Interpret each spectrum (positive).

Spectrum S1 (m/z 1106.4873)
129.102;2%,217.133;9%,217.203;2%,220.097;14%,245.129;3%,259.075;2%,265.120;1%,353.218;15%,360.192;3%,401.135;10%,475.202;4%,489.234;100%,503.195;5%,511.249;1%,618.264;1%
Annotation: No annotation. RT 4.3 min.

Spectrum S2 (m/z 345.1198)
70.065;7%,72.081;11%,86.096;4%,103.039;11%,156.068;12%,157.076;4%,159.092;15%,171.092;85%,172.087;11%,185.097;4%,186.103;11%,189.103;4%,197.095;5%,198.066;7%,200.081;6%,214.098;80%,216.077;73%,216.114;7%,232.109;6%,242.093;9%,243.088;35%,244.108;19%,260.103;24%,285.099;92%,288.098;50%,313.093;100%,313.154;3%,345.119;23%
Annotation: C16H17N4O5+; most likely C16H16N4O5 as [M+H]+. No structure assigned. Estimated probability 0.93. RT 4.3 min.
Assigned peaks: 70.065 C4H8N+; 72.081 C4H10N+; 103.039 C4H7O3+; 156.068 C10H8N2+•; 157.076 C10H9N2+; 159.092 C10H11N2+; 171.092 C11H11N2+; 172.087 C10H10N3+; 186.103 C11H12N3+; 189.103 C11H13N2O+; 198.066 C11H8N3O+; 200.081 C11H10N3O+; 214.098 C12H12N3O+; 216.077 C11H10N3O2+; 216.114 C12H14N3O+; 232.109 C12H14N3O2+; 242.093 C13H12N3O2+; 243.088 C12H11N4O2+; 244.108 C13H14N3O2+; 260.103 C13H14N3O3+; 285.099 C14H13N4O3+; 288.098 C14H14N3O4+; 313.093 C15H13N4O4+; 345.119 precursor

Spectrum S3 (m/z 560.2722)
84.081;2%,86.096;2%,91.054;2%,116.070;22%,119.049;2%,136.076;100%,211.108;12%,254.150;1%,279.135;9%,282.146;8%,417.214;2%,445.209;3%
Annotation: Ion formula C27H38N5O8+; adduct and structure open. Estimated probability 0.99. RT 4.4 min.
Assigned peaks: 116.070 C5H10NO2+; 136.076 C8H10NO+; 211.108 C10H15N2O3+; 279.135 C14H19N2O4+; 282.146 C13H20N3O4+

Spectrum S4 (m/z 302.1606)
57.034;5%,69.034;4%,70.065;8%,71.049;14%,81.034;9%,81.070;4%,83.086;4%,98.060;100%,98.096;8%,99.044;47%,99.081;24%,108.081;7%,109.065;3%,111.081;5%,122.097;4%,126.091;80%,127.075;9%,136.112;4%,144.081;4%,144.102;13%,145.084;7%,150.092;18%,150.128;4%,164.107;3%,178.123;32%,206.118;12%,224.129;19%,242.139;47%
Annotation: Ion formula C14H24NO6+; adduct and structure open. Estimated probability 0.99. RT 4.4 min.
Assigned peaks: 57.034 C3H5O+; 70.065 C4H8N+; 71.049 C4H7O+; 81.034 C5H5O+; 83.086 C6H11+; 98.060 C5H8NO+; 98.096 C6H12N+; 99.044 C5H7O2+; 99.081 C6H11O+; 108.081 C7H10N+; 111.081 C7H11O+; 122.097 C8H12N+; 126.091 C7H12NO+; 127.075 C7H11O2+; 144.081 C10H10N+; 144.102 C7H14NO2+; 150.092 C9H12NO+; 150.128 C10H16N+; 178.123 C11H16NO+; 206.118 C12H16NO2+; 224.129 C12H18NO3+; 242.139 C12H20NO4+

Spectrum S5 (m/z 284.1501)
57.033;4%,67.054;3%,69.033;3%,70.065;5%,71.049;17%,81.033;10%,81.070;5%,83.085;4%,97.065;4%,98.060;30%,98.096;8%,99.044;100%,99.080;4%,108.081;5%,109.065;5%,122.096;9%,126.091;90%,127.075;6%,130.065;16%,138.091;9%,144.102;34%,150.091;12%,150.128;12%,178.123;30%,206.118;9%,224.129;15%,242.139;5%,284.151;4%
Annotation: Ion formula C14H22NO5+; adduct and structure open. Estimated probability 0.94. RT 4.4 min.
Assigned peaks: 57.033 C3H5O+; 70.065 C4H8N+; 71.049 C4H7O+; 81.033 C5H5O+; 81.070 C6H9+; 83.085 C6H11+; 98.060 C5H8NO+; 98.096 C6H12N+; 99.044 C5H7O2+; 99.080 C6H11O+; 108.081 C7H10N+; 109.065 C7H9O+; 122.096 C8H12N+; 126.091 C7H12NO+; 127.075 C7H11O2+; 130.065 C9H8N+; 138.091 C8H12NO+; 144.102 C7H14NO2+; 150.091 C9H12NO+; 150.128 C10H16N+; 178.123 C11H16NO+; 206.118 C12H16NO2+; 224.129 C12H18NO3+; 242.139 C12H20NO4+; 284.151 precursor

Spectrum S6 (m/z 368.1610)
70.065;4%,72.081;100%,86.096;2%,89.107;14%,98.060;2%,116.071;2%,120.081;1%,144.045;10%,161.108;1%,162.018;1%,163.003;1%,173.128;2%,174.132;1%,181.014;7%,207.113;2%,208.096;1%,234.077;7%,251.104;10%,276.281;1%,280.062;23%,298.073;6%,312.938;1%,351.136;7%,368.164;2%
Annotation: C20H22N3O4+; most likely C20H21N3O4 as [M+H]+. No structure assigned. Estimated probability 0.98. RT 4.4 min.
Assigned peaks: 72.081 C4H10N+; 89.107 C4H13N2+; 144.045 C9H6NO+; 368.164 precursor

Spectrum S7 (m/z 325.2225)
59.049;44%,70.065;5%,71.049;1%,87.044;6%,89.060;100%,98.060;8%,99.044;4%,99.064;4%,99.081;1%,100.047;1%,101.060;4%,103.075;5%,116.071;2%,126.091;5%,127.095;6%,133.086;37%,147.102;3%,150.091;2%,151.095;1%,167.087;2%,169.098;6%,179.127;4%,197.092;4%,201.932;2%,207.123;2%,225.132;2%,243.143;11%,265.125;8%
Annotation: C15H33O7+; most likely C15H32O7 as [M+H]+. No structure assigned. Estimated probability 0.93. RT 4.4 min.
Assigned peaks: 59.049 C3H7O+; 87.044 C4H7O2+; 89.060 C4H9O2+; 103.075 C5H11O2+

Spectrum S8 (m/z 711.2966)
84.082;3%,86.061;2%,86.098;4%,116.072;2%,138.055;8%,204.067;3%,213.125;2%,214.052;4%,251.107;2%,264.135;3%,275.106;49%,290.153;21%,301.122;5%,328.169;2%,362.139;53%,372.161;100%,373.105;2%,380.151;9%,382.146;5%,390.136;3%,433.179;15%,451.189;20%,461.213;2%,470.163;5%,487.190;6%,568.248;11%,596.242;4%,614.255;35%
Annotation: C32H44N6NaO11+; most likely C32H44N6O11 as [M+Na]+. No structure assigned. This ion alone may not settle the call. Estimated probability 0.92. RT 4.4 min.
Assigned peaks: 138.055 C7H8NO2+; 275.106 C17H13N3O+•; 290.153 C20H20NO+; 301.122 C21H17O2+; 380.151 C23H18N5O+; 382.146 C13H24N3O10+; 470.163 C19H29NNaO11+; 614.255 C28H39N4NaO10+•

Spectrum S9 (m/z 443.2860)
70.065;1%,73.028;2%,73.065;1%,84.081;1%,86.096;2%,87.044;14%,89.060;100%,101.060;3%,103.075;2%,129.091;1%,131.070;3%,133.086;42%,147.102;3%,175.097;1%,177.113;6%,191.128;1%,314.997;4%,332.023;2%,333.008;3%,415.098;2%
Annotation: C20H43O10+; most likely C20H42O10 as [M+H]+. No structure assigned. Estimated probability 0.94. RT 4.4 min.
Assigned peaks: 87.044 C4H7O2+; 89.060 C4H9O2+; 177.113 C8H17O4+

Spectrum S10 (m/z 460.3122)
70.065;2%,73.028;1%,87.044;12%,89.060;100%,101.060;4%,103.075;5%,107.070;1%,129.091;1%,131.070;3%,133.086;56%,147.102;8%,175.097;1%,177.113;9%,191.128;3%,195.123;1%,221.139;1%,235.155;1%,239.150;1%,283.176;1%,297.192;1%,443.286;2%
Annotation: C20H46NO10+; most likely C20H42O10 as [M+NH4]+. No structure assigned. Estimated probability 0.98. RT 4.4 min.
Assigned peaks: 87.044 C4H7O2+; 89.060 C4H9O2+; 103.075 C5H11O2+; 147.102 C7H15O3+; 177.113 C8H17O4+

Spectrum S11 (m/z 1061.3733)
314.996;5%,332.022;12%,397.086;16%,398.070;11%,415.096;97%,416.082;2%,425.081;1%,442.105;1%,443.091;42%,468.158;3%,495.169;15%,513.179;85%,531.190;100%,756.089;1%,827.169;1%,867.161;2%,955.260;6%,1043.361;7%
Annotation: Unassigned. RT 4.4 min.

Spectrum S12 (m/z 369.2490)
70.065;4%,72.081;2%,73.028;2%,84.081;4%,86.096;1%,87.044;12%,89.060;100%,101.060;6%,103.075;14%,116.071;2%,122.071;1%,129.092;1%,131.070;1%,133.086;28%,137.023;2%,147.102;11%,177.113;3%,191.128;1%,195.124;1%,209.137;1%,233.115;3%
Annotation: C17H37O8+; most likely C17H36O8 as [M+H]+. No structure assigned. Estimated probability 0.94. RT 4.5 min.
Assigned peaks: 87.044 C4H7O2+; 89.060 C4H9O2+; 101.060 C5H9O2+; 103.075 C5H11O2+; 147.102 C7H15O3+

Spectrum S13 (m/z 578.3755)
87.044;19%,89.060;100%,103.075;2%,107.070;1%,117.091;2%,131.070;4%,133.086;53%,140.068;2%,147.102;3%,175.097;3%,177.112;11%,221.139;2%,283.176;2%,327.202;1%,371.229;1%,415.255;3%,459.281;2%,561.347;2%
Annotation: C25H56NO13+; most likely C25H52O13 as [M+NH4]+. No structure assigned. Estimated probability 1.00. RT 4.5 min.
Assigned peaks: 87.044 C4H7O2+; 89.060 C4H9O2+; 131.070 C6H11O3+; 177.112 C8H17O4+
Ranked candidates for C25H52O13 [M+NH4]+: COCCOCCOCCOCCOCCOCCOCCOCCOCCOCCOCCOCCO: 30%; CC(O)COCCOCCOCCOCCOCCOCCOCCOCCOCCOCCOCCO: 13%; OCCCOCCOCCOCCOCCOCCOCCOCCOCCOCCOCCOCCO (in silico): 4%; not listed: 53%

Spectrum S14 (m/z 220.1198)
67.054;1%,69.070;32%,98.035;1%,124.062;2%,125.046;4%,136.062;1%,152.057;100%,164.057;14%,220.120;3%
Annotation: Ion formula C10H14N5O+; adduct and structure open. Estimated probability 1.00. RT 4.5 min.
Assigned peaks: 69.070 C5H9+; 125.046 C4H5N4O+; 152.057 C5H6N5O+; 164.057 C6H6N5O+; 220.120 precursor

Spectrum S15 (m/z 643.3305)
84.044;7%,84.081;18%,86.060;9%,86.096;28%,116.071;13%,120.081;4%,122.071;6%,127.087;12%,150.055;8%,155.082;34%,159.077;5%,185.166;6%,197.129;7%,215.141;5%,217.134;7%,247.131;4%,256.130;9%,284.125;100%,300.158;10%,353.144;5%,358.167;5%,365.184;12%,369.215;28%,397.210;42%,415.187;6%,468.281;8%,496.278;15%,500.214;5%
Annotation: C28H47N6O11+; most likely C28H46N6O11 as [M+H]+. No structure assigned. Estimated probability 0.97. RT 4.5 min.
Assigned peaks: 84.044 C4H6NO+; 84.081 C5H10N+; 86.060 C4H8NO+; 86.096 C5H12N+; 116.071 C5H10NO2+; 120.081 C8H10N+; 122.071 C6H8N3+; 127.087 C6H11N2O+; 150.055 C8H8NO2+; 155.082 C7H11N2O2+; 159.077 C6H11N2O3+; 185.166 C10H21N2O+; 197.129 C10H17N2O2+; 217.134 C13H17N2O+; 247.131 C11H15N6O+; 256.130 C11H18N3O4+; 284.125 C14H20O6+•; 353.144 C14H25O10+; 365.184 C19H27NO6+•; 397.210 C20H31NO7+•; 500.214 C23H34NO11+

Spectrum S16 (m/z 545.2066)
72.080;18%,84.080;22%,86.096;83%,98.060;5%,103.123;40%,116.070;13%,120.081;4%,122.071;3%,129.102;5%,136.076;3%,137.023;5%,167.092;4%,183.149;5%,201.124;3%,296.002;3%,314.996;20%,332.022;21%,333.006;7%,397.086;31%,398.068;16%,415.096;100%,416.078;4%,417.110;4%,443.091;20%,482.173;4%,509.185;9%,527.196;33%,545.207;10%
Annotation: Best formula C27H25FN8O4 as [M+H]+; not identified further. RT 4.5 min.
Assigned peaks: 72.080 C4H10N+; 84.080 C5H10N+; 86.096 C5H12N+; 98.060 C5H8NO+; 103.123 C5H15N2+; 116.070 C5H10NO2+; 129.102 C6H13N2O+; 137.023 C7H5O3+; 443.091 C22H12FN6O4+; 509.185 C27H22FN8O2+; 527.196 C27H24FN8O3+; 545.207 precursor

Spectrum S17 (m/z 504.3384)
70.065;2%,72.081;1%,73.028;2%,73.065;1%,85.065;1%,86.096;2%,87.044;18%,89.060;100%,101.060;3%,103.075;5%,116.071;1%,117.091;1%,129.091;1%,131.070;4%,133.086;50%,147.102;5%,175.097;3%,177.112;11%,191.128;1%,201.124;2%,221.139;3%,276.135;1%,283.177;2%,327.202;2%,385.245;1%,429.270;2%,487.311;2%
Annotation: C22H50NO11+; most likely C22H46O11 as [M+NH4]+. No structure assigned. Estimated probability 0.91. RT 4.5 min.
Assigned peaks: 87.044 C4H7O2+; 89.060 C4H9O2+; 103.075 C5H11O2+; 131.070 C6H11O3+; 147.102 C7H15O3+; 177.112 C8H17O4+
Ranked candidates for C22H46O11 [M+NH4]+: CCOCCOCCOCCOCCOCCOCCOCCOCCOCCOCCO: 61%; OCCOCCOCCOCCOCCCCOCCOCCOCCOCCOCCO: 3%; not listed: 36%

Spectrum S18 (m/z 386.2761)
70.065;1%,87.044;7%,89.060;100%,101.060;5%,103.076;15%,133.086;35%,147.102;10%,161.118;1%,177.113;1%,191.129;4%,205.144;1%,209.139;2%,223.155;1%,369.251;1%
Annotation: C17H40NO8+; most likely C17H36O8 as [M+NH4]+. No structure assigned. Estimated probability 0.97. RT 4.5 min.
Assigned peaks: 87.044 C4H7O2+; 89.060 C4H9O2+; 101.060 C5H9O2+; 103.076 C5H11O2+; 147.102 C7H15O3+

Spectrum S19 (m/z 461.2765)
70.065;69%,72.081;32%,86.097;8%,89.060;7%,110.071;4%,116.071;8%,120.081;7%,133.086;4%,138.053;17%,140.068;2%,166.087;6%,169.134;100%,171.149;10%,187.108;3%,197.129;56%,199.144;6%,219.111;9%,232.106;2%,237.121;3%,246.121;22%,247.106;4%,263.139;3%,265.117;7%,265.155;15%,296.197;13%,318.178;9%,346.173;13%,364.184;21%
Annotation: C24H37N4O5+; most likely C24H36N4O5 as [M+H]+. No structure assigned. Class: Polypeptides. Estimated probability 0.98. RT 4.5 min.
Assigned peaks: 70.065 C4H8N+; 72.081 C4H10N+; 86.097 C5H12N+; 116.071 C5H10NO2+; 120.081 C8H10N+; 166.087 C9H12NO2+; 169.134 C9H17N2O+; 171.149 C9H19N2O+; 197.129 C10H17N2O2+; 199.144 C10H19N2O2+; 265.155 C14H21N2O3+; 296.197 C15H26N3O3+

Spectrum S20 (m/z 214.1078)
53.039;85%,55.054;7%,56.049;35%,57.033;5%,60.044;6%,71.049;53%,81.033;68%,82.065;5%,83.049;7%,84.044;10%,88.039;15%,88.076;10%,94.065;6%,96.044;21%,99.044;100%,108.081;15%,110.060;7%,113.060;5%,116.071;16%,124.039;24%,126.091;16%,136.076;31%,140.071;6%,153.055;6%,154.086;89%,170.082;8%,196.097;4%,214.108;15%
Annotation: Ion formula C10H16NO4+; adduct and structure open. Estimated probability 1.00. RT 4.5 min.
Assigned peaks: 53.039 C4H5+; 55.054 C4H7+; 56.049 C3H6N+; 57.033 C3H5O+; 60.044 C2H6NO+; 71.049 C4H7O+; 81.033 C5H5O+; 82.065 C5H8N+; 83.049 C5H7O+; 84.044 C4H6NO+; 88.039 C3H6NO2+; 88.076 C4H10NO+; 94.065 C6H8N+; 96.044 C5H6NO+; 99.044 C5H7O2+; 108.081 C7H10N+; 110.060 C6H8NO+; 113.060 C6H9O2+; 116.071 C5H10NO2+; 124.039 C6H6NO2+; 126.091 C7H12NO+; 136.076 C8H10NO+; 140.071 C7H10NO2+; 153.055 C8H9O3+; 154.086 C8H12NO2+; 170.082 C8H12NO3+; 196.097 C10H14NO3+; 214.108 precursor

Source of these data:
Organism: Burkholderia
MS platform: Orbitrap ID-X
Method: Orbitrap ID-X LC-MS/MS
Extract: XAD resin
Study: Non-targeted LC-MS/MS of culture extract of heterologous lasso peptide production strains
